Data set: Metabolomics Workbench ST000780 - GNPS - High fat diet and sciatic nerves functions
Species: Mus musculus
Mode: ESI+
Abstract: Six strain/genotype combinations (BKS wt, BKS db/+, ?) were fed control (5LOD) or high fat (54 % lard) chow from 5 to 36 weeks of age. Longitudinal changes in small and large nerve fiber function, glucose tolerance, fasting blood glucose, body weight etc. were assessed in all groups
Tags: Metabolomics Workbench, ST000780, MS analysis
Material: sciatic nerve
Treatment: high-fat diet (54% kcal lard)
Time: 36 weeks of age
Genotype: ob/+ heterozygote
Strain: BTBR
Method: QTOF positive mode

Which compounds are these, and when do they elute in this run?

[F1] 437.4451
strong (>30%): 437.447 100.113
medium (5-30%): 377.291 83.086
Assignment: Likely formula C28H56N2O ([M+H]+, ion C28H57N2O+). Estimated probability 0.95. Retention time: 4.6 min.
Peak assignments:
  83.086 C6H11+
  100.113 C6H14N+
  437.447 C28H57N2O+ (precursor)

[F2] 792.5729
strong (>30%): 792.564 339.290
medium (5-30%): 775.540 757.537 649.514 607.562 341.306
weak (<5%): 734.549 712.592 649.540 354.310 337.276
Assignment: Likely formula C42H79O10P ([M+NH4]+, ion C42H83NO10P+). Estimated probability 0.94. Retention time: 5.7 min.
Peak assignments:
  339.290 C21H39O3+
  341.306 C21H41O3+
  757.537 C42H78O9P+ loss of H2O + NH3

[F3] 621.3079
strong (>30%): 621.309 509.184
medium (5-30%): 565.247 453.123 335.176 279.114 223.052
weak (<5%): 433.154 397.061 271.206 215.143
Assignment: Likely formula C33H50O7P2 ([M+H]+, ion C33H51O7P2+). Likely class: Benzene and substituted derivatives. Estimated probability 0.94. Retention time: 4.9 min.
Peak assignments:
  215.143 C15H19O+
  223.052 C11H12O3P+
  271.206 C19H27O+
  397.061 C17H19O7P2+
  433.154 C19H31O7P2+ loss of C14H20
  453.123 C21H27O7P2+ loss of C12H24
  509.184 C25H35O7P2+ loss of C8H16
  565.247 C29H43O7P2+ loss of C4H8
  621.309 C33H51O7P2+ (precursor)
Candidates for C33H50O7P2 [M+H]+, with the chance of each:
  CC(C)(C)c1ccc(OP2OCC3(CO2)COP(=O)(Oc2ccc(C(C)(C)C)cc2C(C)(C)C)OC3)c(C(C)(C)C)c1: 30%
  CC(C)(C)c1ccc(OP2(=O)OCC3(CO2)COP(=O)(c2ccc(C(C)(C)C)cc2C(C)(C)C)OC3)c(C(C)(C)C)c1 (in silico): 4%
  not listed: 66%

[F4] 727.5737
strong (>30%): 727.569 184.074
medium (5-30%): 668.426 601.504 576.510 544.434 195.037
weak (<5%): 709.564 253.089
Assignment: Level 3: SM 36:3;O2 | C41H79N2O6P | [M+H]+. Retention time: 5.8 min.
Peak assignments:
  184.074 C5H15NO4P+
  576.510 C33H71NO4P+ loss of C8H9NO2
  709.564 C41H78N2O5P+ loss of H2O
  727.569 C41H80N2O6P+ (precursor)

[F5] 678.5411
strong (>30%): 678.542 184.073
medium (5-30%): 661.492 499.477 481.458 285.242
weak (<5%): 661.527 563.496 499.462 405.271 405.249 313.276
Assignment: [M+H]+ of PC O-29:0, C37H76NO7P (rule-based lipid annotation). Retention time: 6.3 min.
Peak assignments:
  184.073 C5H15NO4P+
  285.242 C17H33O3+
  499.477 C34H61NO+•
  678.542 C37H77NO7P+ (precursor)

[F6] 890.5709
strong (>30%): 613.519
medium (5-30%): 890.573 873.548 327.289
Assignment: Likely formula C46H81O13P ([M+NH4]+, ion C46H85NO13P+). Estimated probability 0.99. Retention time: 5.6 min.
Peak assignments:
  327.289 C20H39O3+
  613.519 C40H69O4+
  873.548 C46H82O13P+ loss of NH3
  890.573 C46H85NO13P+ (precursor)

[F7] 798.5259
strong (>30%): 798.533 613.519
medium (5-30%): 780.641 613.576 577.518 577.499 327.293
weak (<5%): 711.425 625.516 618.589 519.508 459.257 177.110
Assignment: phosphatidylserine; PS 37:4; C43H76NO10P; [M+H]+. Sum composition; the individual chains are not resolved. Retention time: 5.7 min.
Peak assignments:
  577.518 C37H69O4+
  613.519 C40H69O4+ loss of C3H8NO6P
  798.533 C43H77NO10P+ (precursor)

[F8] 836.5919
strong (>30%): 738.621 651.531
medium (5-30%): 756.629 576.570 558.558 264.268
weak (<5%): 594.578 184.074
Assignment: Lipid SHexCer 38:1;O2 (C44H85NO11S, [M+H]+); chains and positions are not fixed. Estimated probability 0.97. Retention time: 6.2 min.
Peak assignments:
  264.268 C18H34N+

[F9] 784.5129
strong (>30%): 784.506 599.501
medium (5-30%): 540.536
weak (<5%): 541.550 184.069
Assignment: phosphatidylserine; PS 36:4; C42H74NO10P; [M+H]+. Only the total of carbons and double bonds is known. Retention time: 5.2 min.
Peak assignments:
  540.536 C34H70NO3+
  784.506 C42H75NO10P+ (precursor)

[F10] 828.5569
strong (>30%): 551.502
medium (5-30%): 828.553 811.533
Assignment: Fragments are those of a phosphatidylinositol. Mass fits PI 32:0, C41H79O13P, as [M+NH4]+. Retention time: 5.5 min.
Peak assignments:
  551.502 C35H67O4+
  811.533 C41H80O13P+ loss of NH3
  828.553 C41H83NO13P+ (precursor)

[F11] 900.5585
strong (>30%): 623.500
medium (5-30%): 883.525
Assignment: Likely formula C47H79O13P ([M+NH4]+, ion C47H83NO13P+). Likely class: Glycerophospholipids. Estimated probability 1.00. Retention time: 5.2 min.

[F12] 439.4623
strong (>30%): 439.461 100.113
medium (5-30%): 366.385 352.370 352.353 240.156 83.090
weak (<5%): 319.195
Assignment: Composition C28H59N2O+; not identified further. Estimated probability 0.97. Retention time: 5.5 min.
Peak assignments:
  100.113 C6H14N+
  439.461 C28H59N2O+ (precursor)
